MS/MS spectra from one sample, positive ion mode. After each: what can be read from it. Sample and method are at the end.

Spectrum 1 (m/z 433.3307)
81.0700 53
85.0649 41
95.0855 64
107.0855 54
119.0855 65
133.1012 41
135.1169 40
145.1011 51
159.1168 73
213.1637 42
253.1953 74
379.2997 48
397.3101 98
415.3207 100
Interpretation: The ion is C27H45O4+. Class: Steroids and steroid derivatives. Elutes at 273 s.
Assigned peaks: 81.0700: C6H9+; 85.0649: C5H9O+; 95.0855: C7H11+; 107.0855: C8H11+; 119.0855: C9H11+; 135.1169: C10H15+; 145.1011: C11H13+; 159.1168: C12H15+; 213.1637: C16H21+; 379.2997: C27H39O+ loss of 3 H2O; 397.3101: C27H41O2+ loss of 2 H2O; 415.3207: C27H43O3+ loss of H2O

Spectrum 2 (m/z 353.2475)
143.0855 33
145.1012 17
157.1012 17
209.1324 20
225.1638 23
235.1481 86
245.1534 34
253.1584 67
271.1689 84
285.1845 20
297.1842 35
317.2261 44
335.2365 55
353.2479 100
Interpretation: The ion is C24H33O2+. Class: Steroids and steroid derivatives. Elutes at 274 s.
Assigned peaks: 143.0855: C11H11+; 145.1012: C11H13+; 157.1012: C12H13+ loss of C12H20O2; 209.1324: C16H17+ loss of C8H16O2; 225.1638: C17H21+ loss of C7H12O2; 235.1481: C18H19+ loss of C6H14O2; 245.1534: C16H21O2+ loss of C8H12; 253.1584: C18H21O+ loss of C6H12O; 271.1689: C18H23O2+ loss of C6H10; 285.1845: C19H25O2+ loss of C5H8; 297.1842: C20H25O2+ loss of C4H8; 317.2261: C24H29+ loss of 2 H2O; 335.2365: C24H31O+ loss of H2O; 353.2479: C24H33O2+ precursor

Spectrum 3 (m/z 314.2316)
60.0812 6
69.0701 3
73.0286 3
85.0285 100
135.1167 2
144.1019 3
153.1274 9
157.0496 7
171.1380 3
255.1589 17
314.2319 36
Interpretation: Lipid CAR 10:1 (C17H32NO4, [M]+), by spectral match. The chain is known only by its carbons and double bonds. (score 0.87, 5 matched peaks). Elutes at 274 s.
Assigned peaks: 60.0812: C3H10N+; 85.0285: C4H5O2+; 135.1167: C10H15+ loss of C7H17NO4; 153.1274: C10H17O+ loss of C7H15NO3; 255.1589: C14H23O4+ loss of C3H9N; 314.2319: C17H32NO4+ precursor

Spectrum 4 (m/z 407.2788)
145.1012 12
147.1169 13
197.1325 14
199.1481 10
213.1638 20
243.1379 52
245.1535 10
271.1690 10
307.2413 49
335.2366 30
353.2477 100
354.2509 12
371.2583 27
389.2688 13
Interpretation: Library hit: 3-alpha-7-beta-12-keto; C24H38O5; [M+H]+; CC(CCC(=O)O)C1CCC2C3C(O)CC4CC(O)CCC4(C)C3CC(=O)C12C. Elutes at 276 s.
Assigned peaks: 145.1012: C11H13+; 147.1169: C11H15+; 197.1325: C15H17+; 199.1481: C15H19+; 213.1638: C16H21+ loss of C8H18O5; 245.1535: C16H21O2+ loss of C8H18O3; 307.2413: C23H31+ loss of CH8O5; 335.2366: C24H31O+ loss of H8O4; 353.2477: C24H33O2+ loss of 3 H2O; 371.2583: C24H35O3+ loss of 2 H2O; 389.2688: C24H37O4+ loss of H2O

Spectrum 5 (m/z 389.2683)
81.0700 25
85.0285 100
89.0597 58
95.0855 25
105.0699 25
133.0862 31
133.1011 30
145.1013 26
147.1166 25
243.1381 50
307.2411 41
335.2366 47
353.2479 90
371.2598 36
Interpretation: The ion is C24H37O4+. Elutes at 277 s.
Assigned peaks: 81.0700: C6H9+; 85.0285: C4H5O2+; 95.0855: C7H11+; 105.0699: C8H9+; 145.1013: C11H13+; 147.1166: C11H15+; 243.1381: C16H19O2+ loss of C8H18O2; 307.2411: C23H31+ loss of CH6O4; 335.2366: C24H31O+ loss of 3 H2O; 353.2479: C24H33O2+ loss of 2 H2O

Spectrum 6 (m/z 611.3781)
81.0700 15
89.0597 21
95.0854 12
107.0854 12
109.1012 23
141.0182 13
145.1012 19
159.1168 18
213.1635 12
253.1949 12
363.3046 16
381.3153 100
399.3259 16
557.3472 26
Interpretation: The ion is C33H55O10+. Class: Steroids and steroid derivatives. Elutes at 279 s.
Assigned peaks: 81.0700: C6H9+; 89.0597: C4H9O2+; 95.0854: C7H11+; 107.0854: C8H11+; 109.1012: C8H13+; 141.0182: C6H5O4+; 145.1012: C11H13+; 159.1168: C12H15+; 213.1635: C16H21+; 253.1949: C19H25+; 381.3153: C27H41O+; 399.3259: C27H43O2+; 557.3472: C33H49O7+ loss of 3 H2O

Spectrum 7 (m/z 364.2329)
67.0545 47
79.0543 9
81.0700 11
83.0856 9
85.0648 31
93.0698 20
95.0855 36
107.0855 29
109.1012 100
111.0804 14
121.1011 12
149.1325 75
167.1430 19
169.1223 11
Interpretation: Likely formula C17H30O7 ([M+NH4]+, ion C17H34NO7+). Elutes at 280 s.
Assigned peaks: 67.0545: C5H7+; 79.0543: C6H7+; 81.0700: C6H9+; 83.0856: C6H11+; 85.0648: C5H9O+; 93.0698: C7H9+; 95.0855: C7H11+; 107.0855: C8H11+; 109.1012: C8H13+; 111.0804: C7H11O+; 121.1011: C9H13+; 149.1325: C11H17+; 167.1430: C11H19O+ loss of C6H15NO6; 169.1223: C10H17O2+ loss of C7H17NO5

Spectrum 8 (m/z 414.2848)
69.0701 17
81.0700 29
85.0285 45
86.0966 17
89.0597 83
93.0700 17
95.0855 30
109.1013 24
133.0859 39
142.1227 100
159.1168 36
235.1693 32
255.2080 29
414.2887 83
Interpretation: [M+H]+ of CAR 15:2;O2, C22H39NO6 (rule-based lipid annotation). Elutes at 280 s.
Assigned peaks: 69.0701: C5H9+; 81.0700: C6H9+; 85.0285: C4H5O2+; 86.0966: C5H12N+; 93.0700: C7H9+; 95.0855: C7H11+; 109.1013: C8H13+; 142.1227: C8H16NO+; 159.1168: C12H15+; 235.1693: C15H23O2+ loss of C7H17NO4; 414.2887: C22H40NO6+ precursor

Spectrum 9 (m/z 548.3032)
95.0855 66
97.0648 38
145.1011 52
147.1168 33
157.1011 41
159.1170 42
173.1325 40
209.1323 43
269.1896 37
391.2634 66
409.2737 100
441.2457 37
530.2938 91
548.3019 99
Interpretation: The ion is C30H46NO6S+. Elutes at 281 s.
Assigned peaks: 95.0855: C7H11+; 97.0648: C6H9O+; 145.1011: C11H13+; 147.1168: C11H15+; 157.1011: C12H13+; 159.1170: C12H15+; 173.1325: C13H17+; 209.1323: C16H17+; 269.1896: C19H25O+; 391.2634: C27H35O2+ loss of C3H11NO4S; 409.2737: C27H37O3+ loss of C3H9NO3S; 441.2457: C27H37O3S+ loss of C3H9NO3; 530.2938: C30H44NO5S+ loss of H2O; 548.3019: C30H46NO6S+ precursor

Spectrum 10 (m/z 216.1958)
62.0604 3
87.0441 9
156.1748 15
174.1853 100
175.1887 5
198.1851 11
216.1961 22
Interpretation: The ion is C12H26NO2+. Elutes at 281 s.
Assigned peaks: 87.0441: C4H7O2+ loss of C8H19N; 156.1748: C10H22N+ loss of C2H4O2; 174.1853: C10H24NO+ loss of C2H2O; 198.1851: C12H24NO+ loss of H2O; 216.1961: C12H26NO2+ precursor

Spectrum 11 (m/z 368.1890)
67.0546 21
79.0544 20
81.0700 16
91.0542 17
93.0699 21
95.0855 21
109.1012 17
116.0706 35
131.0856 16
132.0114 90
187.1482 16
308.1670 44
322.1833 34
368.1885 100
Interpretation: Likely formula C19H29NO4S ([M+H]+, ion C19H30NO4S+). Elutes at 282 s.
Assigned peaks: 67.0546: C5H7+; 79.0544: C6H7+; 81.0700: C6H9+; 91.0542: C7H7+; 93.0699: C7H9+; 95.0855: C7H11+; 109.1012: C8H13+; 116.0706: C5H10NO2+; 131.0856: C10H11+; 132.0114: C4H6NO2S+; 187.1482: C14H19+ loss of C5H11NO4S; 308.1670: C17H26NO2S+ loss of C2H4O2; 322.1833: C18H28NO2S+ loss of CH2O2; 368.1885: C19H30NO4S+ precursor

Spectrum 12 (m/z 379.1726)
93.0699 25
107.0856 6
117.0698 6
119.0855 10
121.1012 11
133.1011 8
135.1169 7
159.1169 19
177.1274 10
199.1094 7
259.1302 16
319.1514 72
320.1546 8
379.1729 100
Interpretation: Likely formula C18H28O7 ([M+Na]+, ion C18H28NaO7+). Elutes at 282 s.
Assigned peaks: 93.0699: C7H9+; 107.0856: C8H11+; 117.0698: C9H9+; 119.0855: C9H11+; 121.1012: C9H13+; 135.1169: C10H15+; 159.1169: C12H15+; 177.1274: C12H17O+; 199.1094: C12H16NaO+ loss of C6H12O6; 259.1302: C14H20NaO3+ loss of C4H8O4; 319.1514: C16H24NaO5+ loss of C2H4O2; 379.1729: C18H28NaO7+ precursor

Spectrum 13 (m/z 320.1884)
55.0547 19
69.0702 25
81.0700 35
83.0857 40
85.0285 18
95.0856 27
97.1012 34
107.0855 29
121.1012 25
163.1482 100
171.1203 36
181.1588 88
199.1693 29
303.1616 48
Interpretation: The ion is C15H30NO4S+. Elutes at 282 s.
Assigned peaks: 55.0547: C4H7+; 69.0702: C5H9+; 81.0700: C6H9+; 83.0857: C6H11+; 85.0285: C4H5O2+; 95.0856: C7H11+; 97.1012: C7H13+; 107.0855: C8H11+; 121.1012: C9H13+ loss of C6H17NO4S; 163.1482: C12H19+ loss of C3H11NO4S; 171.1203: C10H19S+ loss of C5H11NO4; 181.1588: C12H21O+ loss of C3H9NO3S; 199.1693: C12H23O2+ loss of C3H7NO2S; 303.1616: C15H27O4S+ loss of NH3

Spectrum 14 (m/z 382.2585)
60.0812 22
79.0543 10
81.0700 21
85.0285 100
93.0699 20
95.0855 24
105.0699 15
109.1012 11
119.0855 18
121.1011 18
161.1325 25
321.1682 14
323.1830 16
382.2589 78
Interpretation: Level 3: CAR 14:3;O | C21H35NO5 | [M+H]+. Elutes at 284 s.
Assigned peaks: 60.0812: C3H10N+; 79.0543: C6H7+; 81.0700: C6H9+; 85.0285: C4H5O2+; 93.0699: C7H9+; 95.0855: C7H11+; 105.0699: C8H9+; 109.1012: C8H13+; 119.0855: C9H11+; 121.1011: C9H13+; 161.1325: C12H17+; 382.2589: C21H36NO5+ precursor

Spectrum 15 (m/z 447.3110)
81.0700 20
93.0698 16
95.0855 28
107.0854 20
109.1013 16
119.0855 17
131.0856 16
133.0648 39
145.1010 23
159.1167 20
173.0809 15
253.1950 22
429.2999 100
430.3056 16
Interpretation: Best ion formula, uncertain: C27H43O5+. Elutes at 284 s.
Assigned peaks: 81.0700: C6H9+; 93.0698: C7H9+; 95.0855: C7H11+; 107.0854: C8H11+; 109.1013: C8H13+; 119.0855: C9H11+; 131.0856: C10H11+; 133.0648: C9H9O+; 145.1010: C11H13+; 159.1167: C12H15+; 173.0809: C8H13O4+; 253.1950: C19H25+ loss of C8H18O5; 429.2999: C27H41O4+ loss of H2O

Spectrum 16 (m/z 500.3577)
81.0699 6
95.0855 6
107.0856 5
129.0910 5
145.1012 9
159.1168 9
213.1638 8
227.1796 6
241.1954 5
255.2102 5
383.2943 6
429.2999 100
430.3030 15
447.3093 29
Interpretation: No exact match. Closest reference: trihydroxycholestanoic acid, CC(CCCC(C)C1CCC2C3C(O)CC4CC(O)CCC4(C)C3CC(O)C12C)C(=O)O ([M+NH4]+ 468.3684), shifted by +31.9898 (+O2). Likely C27H46O7, observed as [M+NH4]+. Reads as two more oxygens. The formula is firmer than the structure. Elutes at 287 s.
Assigned peaks: 81.0699: C6H9+; 95.0855: C7H11+; 107.0856: C8H11+; 129.0910: C7H13O2+; 145.1012: C11H13+; 159.1168: C12H15+; 213.1638: C16H21+; 227.1796: C17H23+; 241.1954: C18H25+; 255.2102: C19H27+; 429.2999: C27H41O4+ loss of H9NO3; 447.3093: C27H43O5+ loss of 2 H2O + NH3

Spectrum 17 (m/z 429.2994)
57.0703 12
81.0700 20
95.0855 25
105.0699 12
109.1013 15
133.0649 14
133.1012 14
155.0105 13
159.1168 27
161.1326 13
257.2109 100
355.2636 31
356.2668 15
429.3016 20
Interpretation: The ion is C27H41O4+. Elutes at 288 s.
Candidates, with the chance of each: 0.19 CC(=O)OC1CC2C3(C)CCCC(C)(C)C3CCC2(C)C2CC=C(C=O)C(C=O)C12C as [M+H]+; 0.03 CC(CCC(=O)OCC(O)CO)C1CCC2C3CC(=O)C4CC(O)CCC4(C)C3CCC12C as [M+H-2H2O]+ (in silico); 0.78 something else
Assigned peaks: 57.0703: C4H9+; 81.0700: C6H9+; 95.0855: C7H11+; 105.0699: C8H9+; 109.1013: C8H13+; 133.0649: C9H9O+; 159.1168: C12H15+; 161.1326: C12H17+; 257.2109: C15H29O3+ loss of C12H12O; 355.2636: C24H35O2+ loss of C3H6O2; 429.3016: C27H41O4+ precursor

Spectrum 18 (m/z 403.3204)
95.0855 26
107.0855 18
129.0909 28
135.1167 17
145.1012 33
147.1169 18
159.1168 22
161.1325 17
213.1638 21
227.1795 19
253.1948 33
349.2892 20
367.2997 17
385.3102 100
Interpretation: The ion is C26H43O3+. Class: Steroids and steroid derivatives. Elutes at 288 s.
Assigned peaks: 95.0855: C7H11+; 107.0855: C8H11+; 129.0909: C7H13O2+; 135.1167: C10H15+; 145.1012: C11H13+; 147.1169: C11H15+; 159.1168: C12H15+; 161.1325: C12H17+; 213.1638: C16H21+ loss of C10H22O3; 227.1795: C17H23+ loss of C9H20O3; 349.2892: C26H37+ loss of 3 H2O; 367.2997: C26H39O+ loss of 2 H2O; 385.3102: C26H41O2+ loss of H2O

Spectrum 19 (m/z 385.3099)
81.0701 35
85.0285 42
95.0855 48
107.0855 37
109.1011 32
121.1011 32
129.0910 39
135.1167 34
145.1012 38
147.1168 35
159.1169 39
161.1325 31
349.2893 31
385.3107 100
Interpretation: Level 3: related to the [M+H-H2O]+ ion of 24-oxocholesterol (LMST01010133), CC(C)C(=O)CCC(C)C1CCC2C3CC=C4CC(O)CCC4(C)C3CCC12C, with +O -CH2 (+1.9793 Da). Ion formula C26H41O2+. The scaffold is a hypothesis. May be an in-source fragment of scan 18. Elutes at 288 s.
Assigned peaks: 81.0701: C6H9+; 95.0855: C7H11+; 107.0855: C8H11+; 109.1011: C8H13+; 121.1011: C9H13+; 129.0910: C7H13O2+; 135.1167: C10H15+; 145.1012: C11H13+; 147.1168: C11H15+; 159.1169: C12H15+; 161.1325: C12H17+; 385.3107: C26H41O2+ precursor

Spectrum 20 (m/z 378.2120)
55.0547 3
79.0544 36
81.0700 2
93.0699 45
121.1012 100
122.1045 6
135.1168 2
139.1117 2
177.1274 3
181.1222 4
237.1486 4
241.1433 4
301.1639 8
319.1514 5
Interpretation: Likely formula C17H28O8 ([M+NH4]+, ion C17H32NO8+). Elutes at 289 s.
Candidates for C17H28O8 [M+NH4]+, with the chance of each: 0.21 4,6,8-triacetyloxynonan-2-yl acetate, CC(=O)OC(C)CC(CC(CC(C)OC(C)=O)OC(C)=O)OC(C)=O; 0.14 [5-acetyloxy-3,3-bis(2-acetyloxyethyl)pentyl] acetate, CC(=O)OCCC(CCOC(C)=O)(CCOC(C)=O)CCOC(C)=O; 0.06 [(2R,3R,4R,5S)-3,4,5-triacetyloxynonan-2-yl] acetate, CCCCC(OC(C)=O)C(OC(C)=O)C(OC(C)=O)C(C)OC(C)=O; 0.59 something else
Assigned peaks: 79.0544: C6H7+; 93.0699: C7H9+; 121.1012: C9H13+; 241.1433: C13H21O4+ loss of C4H11NO4; 301.1639: C15H25O6+ loss of C2H7NO2

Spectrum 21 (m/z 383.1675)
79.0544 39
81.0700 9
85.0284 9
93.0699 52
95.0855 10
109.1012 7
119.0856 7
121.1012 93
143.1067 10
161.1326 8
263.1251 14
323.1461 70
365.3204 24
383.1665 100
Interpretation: Likely formula C17H28O8 ([M+Na]+, ion C17H28NaO8+). Elutes at 289 s.
Candidates for C17H28O8 [M+Na]+, with the chance of each: 0.24 [5-acetyloxy-3,3-bis(2-acetyloxyethyl)pentyl] acetate, CC(=O)OCCC(CCOC(C)=O)(CCOC(C)=O)CCOC(C)=O; 0.17 4,6,8-triacetyloxynonan-2-yl acetate, CC(=O)OC(C)CC(CC(CC(C)OC(C)=O)OC(C)=O)OC(C)=O; 0.06 [(2R,3R,4R,5S)-3,4,5-triacetyloxynonan-2-yl] acetate, CCCCC(OC(C)=O)C(OC(C)=O)C(OC(C)=O)C(C)OC(C)=O; 0.04 [(2S,3S,4R)-2,3,4-triacetyloxynonyl] acetate, CCCCCC(OC(C)=O)C(OC(C)=O)C(COC(C)=O)OC(C)=O; 0.49 something else
Assigned peaks: 79.0544: C6H7+; 81.0700: C6H9+; 85.0284: C4H5O2+; 93.0699: C7H9+; 95.0855: C7H11+; 109.1012: C8H13+; 119.0856: C9H11+; 121.1012: C9H13+; 143.1067: C8H15O2+; 161.1326: C12H17+; 263.1251: C13H20NaO4+ loss of C4H8O4; 323.1461: C15H24NaO6+ loss of C2H4O2; 383.1665: C17H28NaO8+ precursor

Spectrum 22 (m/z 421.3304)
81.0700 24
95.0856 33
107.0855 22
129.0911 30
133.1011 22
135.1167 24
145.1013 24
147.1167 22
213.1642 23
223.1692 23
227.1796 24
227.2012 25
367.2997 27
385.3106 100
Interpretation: The ion is C26H45O4+. Elutes at 290 s.
Assigned peaks: 81.0700: C6H9+; 95.0856: C7H11+; 107.0855: C8H11+; 129.0911: C7H13O2+; 135.1167: C10H15+; 145.1013: C11H13+; 147.1167: C11H15+; 213.1642: C16H21+; 223.1692: C14H23O2+ loss of C12H22O2; 227.1796: C17H23+ loss of C9H22O4; 227.2012: C14H27O2+ loss of C12H18O2; 367.2997: C26H39O+ loss of 3 H2O; 385.3106: C26H41O2+ loss of 2 H2O

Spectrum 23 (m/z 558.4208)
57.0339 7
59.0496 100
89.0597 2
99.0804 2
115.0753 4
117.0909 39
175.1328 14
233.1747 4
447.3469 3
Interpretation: C27H56O10, seen as [M+NH4]+; assigned to PPG (9), CC(O)COC(C)COC(C)COC(C)COC(C)COC(C)COC(C)COC(C)COC(C)CO. Elutes at 290 s.
Candidates for C27H56O10 [M+NH4]+, with the chance of each: 0.97 PPG (9), CC(O)COC(C)COC(C)COC(C)COC(C)COC(C)COC(C)COC(C)COC(C)CO; 0.03 something else
Assigned peaks: 57.0339: C3H5O+; 59.0496: C3H7O+; 117.0909: C6H13O2+; 175.1328: C9H19O3+; 233.1747: C12H25O4+

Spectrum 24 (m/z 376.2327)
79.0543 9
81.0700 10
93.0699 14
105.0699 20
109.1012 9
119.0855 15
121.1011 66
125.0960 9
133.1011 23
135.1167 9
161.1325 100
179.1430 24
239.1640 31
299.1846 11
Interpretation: Likely formula C18H30O7 ([M+NH4]+, ion C18H34NO7+). Elutes at 291 s.
Assigned peaks: 79.0543: C6H7+; 81.0700: C6H9+; 93.0699: C7H9+; 105.0699: C8H9+; 109.1012: C8H13+; 119.0855: C9H11+; 121.1011: C9H13+; 125.0960: C8H13O+; 135.1167: C10H15+; 161.1325: C12H17+; 179.1430: C12H19O+ loss of C6H15NO6; 239.1640: C14H23O3+ loss of C4H11NO4; 299.1846: C16H27O5+ loss of C2H7NO2

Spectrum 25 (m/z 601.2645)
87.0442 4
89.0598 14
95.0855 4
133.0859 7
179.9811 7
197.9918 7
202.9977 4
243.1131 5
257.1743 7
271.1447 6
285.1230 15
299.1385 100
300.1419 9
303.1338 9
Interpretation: The ion is C33H37N4O7+. Elutes at 291 s.
Assigned peaks: 87.0442: C4H7O2+; 243.1131: C14H15N2O2+; 257.1743: C14H25O4+; 271.1447: C16H19N2O2+; 285.1230: C16H17N2O3+; 299.1385: C17H19N2O3+; 303.1338: C16H19N2O4+

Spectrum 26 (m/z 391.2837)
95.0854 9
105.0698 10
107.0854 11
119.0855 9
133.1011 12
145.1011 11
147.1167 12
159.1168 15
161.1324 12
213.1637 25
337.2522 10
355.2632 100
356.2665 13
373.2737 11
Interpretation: Neutral formula C24H40O5 ([M+H-H2O]+); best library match cholic acid, SMILES OC(=O)CCC(C)C1CCC2C3C(O)CC4CC(O)CCC4(C)C3CC(O)C12C. Ambiguous: 1,3,12-Trihydroxycholan-24-oic acid (CC(CCC(=O)O)C1CCC2C3CCC4CC(O)CC(O)C4(C)C3CC(O)C12C) fits too. Elutes at 293 s.
Assigned peaks: 95.0854: C7H11+; 105.0698: C8H9+; 107.0854: C8H11+; 119.0855: C9H11+; 145.1011: C11H13+; 147.1167: C11H15+; 159.1168: C12H15+; 161.1324: C12H17+; 213.1637: C16H21+ loss of C8H18O4; 337.2522: C24H33O+ loss of 3 H2O; 355.2632: C24H35O2+ loss of 2 H2O

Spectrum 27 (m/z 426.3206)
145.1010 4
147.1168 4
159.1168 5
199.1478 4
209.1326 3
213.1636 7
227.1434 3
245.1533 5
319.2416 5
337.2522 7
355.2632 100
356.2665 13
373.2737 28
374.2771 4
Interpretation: [M+NH4]+ of cholic acid (C24H40O5); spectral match. CC(CCC(=O)O)C1CCC2C3C(O)CC4CC(O)CCC4(C)C3CC(O)C12C Stereochemistry is not determined. Elutes at 295 s.
Assigned peaks: 145.1010: C11H13+; 147.1168: C11H15+; 159.1168: C12H15+; 199.1478: C15H19+; 209.1326: C16H17+; 213.1636: C16H21+; 227.1434: C16H19O+ loss of C8H25NO4; 337.2522: C24H33O+ loss of H11NO4; 355.2632: C24H35O2+ loss of H9NO3; 373.2737: C24H37O3+ loss of 2 H2O + NH3

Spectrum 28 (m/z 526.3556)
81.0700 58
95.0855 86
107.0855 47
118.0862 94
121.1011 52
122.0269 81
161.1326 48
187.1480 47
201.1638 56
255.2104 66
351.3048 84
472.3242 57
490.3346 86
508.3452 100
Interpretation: The ion is C29H52NO5S+. Elutes at 296 s.
Assigned peaks: 81.0700: C6H9+; 95.0855: C7H11+; 107.0855: C8H11+; 118.0862: C5H12NO2+; 121.1011: C9H13+; 122.0269: C3H8NO2S+; 161.1326: C12H17+; 187.1480: C14H19+; 201.1638: C15H21+; 255.2104: C19H27+; 351.3048: C26H39+ loss of C3H13NO5S; 472.3242: C29H46NO2S+ loss of 3 H2O; 490.3346: C29H48NO3S+ loss of 2 H2O; 508.3452: C29H50NO4S+ loss of H2O

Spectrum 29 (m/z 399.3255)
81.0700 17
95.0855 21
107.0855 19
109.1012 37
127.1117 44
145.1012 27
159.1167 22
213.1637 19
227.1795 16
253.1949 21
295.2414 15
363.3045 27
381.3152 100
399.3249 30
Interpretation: The ion is C27H43O2+. Elutes at 298 s.
Assigned peaks: 81.0700: C6H9+; 95.0855: C7H11+; 107.0855: C8H11+; 109.1012: C8H13+; 127.1117: C8H15O+; 145.1012: C11H13+; 159.1167: C12H15+; 213.1637: C16H21+ loss of C11H22O2; 227.1795: C17H23+ loss of C10H20O2; 253.1949: C19H25+ loss of C8H18O2; 295.2414: C22H31+ loss of C5H12O2; 363.3045: C27H39+ loss of 2 H2O; 381.3152: C27H41O+ loss of H2O; 399.3249: C27H43O2+ precursor

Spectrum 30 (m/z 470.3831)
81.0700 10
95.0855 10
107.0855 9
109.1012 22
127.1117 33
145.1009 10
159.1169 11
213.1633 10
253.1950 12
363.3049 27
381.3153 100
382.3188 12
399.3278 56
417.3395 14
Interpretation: Likely formula C27H48O5 ([M+NH4]+, ion C27H52NO5+). Elutes at 298 s.
Candidates for C27H48O5 [M+NH4]+, with the chance of each: 0.14 5beta-Bufol, CC(CCCC(C)(O)CO)C1CCC2C3C(O)CC4CC(O)CCC4(C)C3CC(O)C12C; 0.08 5b-Cholestane-3a,7a,12a,24,25-pentol, CC(CCC(O)C(C)(C)O)C1CCC2C3C(O)CC4CC(O)CCC4(C)C3CC(O)C12C; 0.05 5b-Cholestane-3a,7a,12a,23R,25-pentol, CC(CC(O)CC(C)(C)O)C1CCC2C3C(O)CC4CC(O)CCC4(C)C3CC(O)C12C; 0.04 5beta-cholestane-3alpha,7alpha,12alpha,24,26-pentol, CC(CO)C(O)CCC(C)C1CCC2C3C(O)CC4CC(O)CCC4(C)C3CC(O)C12C; 0.69 something else
Assigned peaks: 81.0700: C6H9+; 95.0855: C7H11+; 107.0855: C8H11+; 109.1012: C8H13+; 127.1117: C8H15O+; 145.1009: C11H13+; 159.1169: C12H15+; 213.1633: C16H21+; 253.1950: C19H25+; 381.3153: C27H41O+ loss of H11NO4

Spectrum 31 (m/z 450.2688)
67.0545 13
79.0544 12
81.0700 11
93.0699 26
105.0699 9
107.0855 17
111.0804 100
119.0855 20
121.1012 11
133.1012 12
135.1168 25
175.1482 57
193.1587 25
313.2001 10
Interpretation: Likely formula C21H36O9 ([M+NH4]+, ion C21H40NO9+). Elutes at 299 s.
Assigned peaks: 67.0545: C5H7+; 79.0544: C6H7+; 81.0700: C6H9+; 93.0699: C7H9+; 105.0699: C8H9+; 107.0855: C8H11+; 111.0804: C7H11O+; 119.0855: C9H11+; 121.1012: C9H13+; 135.1168: C10H15+; 175.1482: C13H19+; 193.1587: C13H21O+; 313.2001: C17H29O5+ loss of C4H11NO4

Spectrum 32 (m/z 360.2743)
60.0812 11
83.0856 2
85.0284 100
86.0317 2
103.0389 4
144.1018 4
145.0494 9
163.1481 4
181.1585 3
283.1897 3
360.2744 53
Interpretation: [M+H]+ of CAR 12:0;O, C19H37NO5 (rule-based lipid annotation). Elutes at 301 s.
Assigned peaks: 60.0812: C3H10N+; 85.0284: C4H5O2+; 103.0389: C4H7O3+; 144.1018: C7H14NO2+; 145.0494: C6H9O4+; 360.2744: C19H38NO5+ precursor

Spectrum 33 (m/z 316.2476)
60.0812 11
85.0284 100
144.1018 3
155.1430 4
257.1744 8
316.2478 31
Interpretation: CAR 10:0, C17H33NO4, [M+H]+ (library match). Elutes at 301 s.
Assigned peaks: 60.0812: C3H10N+; 85.0284: C4H5O2+; 144.1018: C7H14NO2+ loss of C10H20O2; 155.1430: C10H19O+ loss of C7H15NO3; 257.1744: C14H25O4+ loss of C3H9N; 316.2478: C17H34NO4+ precursor

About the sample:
Sample origin: Homo sapiens
Instrument: Q Exactive
Study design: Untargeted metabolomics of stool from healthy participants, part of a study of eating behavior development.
Extract: ethanol-water (9:1)
Clinical group: healthy
Method: C18 RP-UHPLC, Q Exactive, positive mode
Material: stool
Data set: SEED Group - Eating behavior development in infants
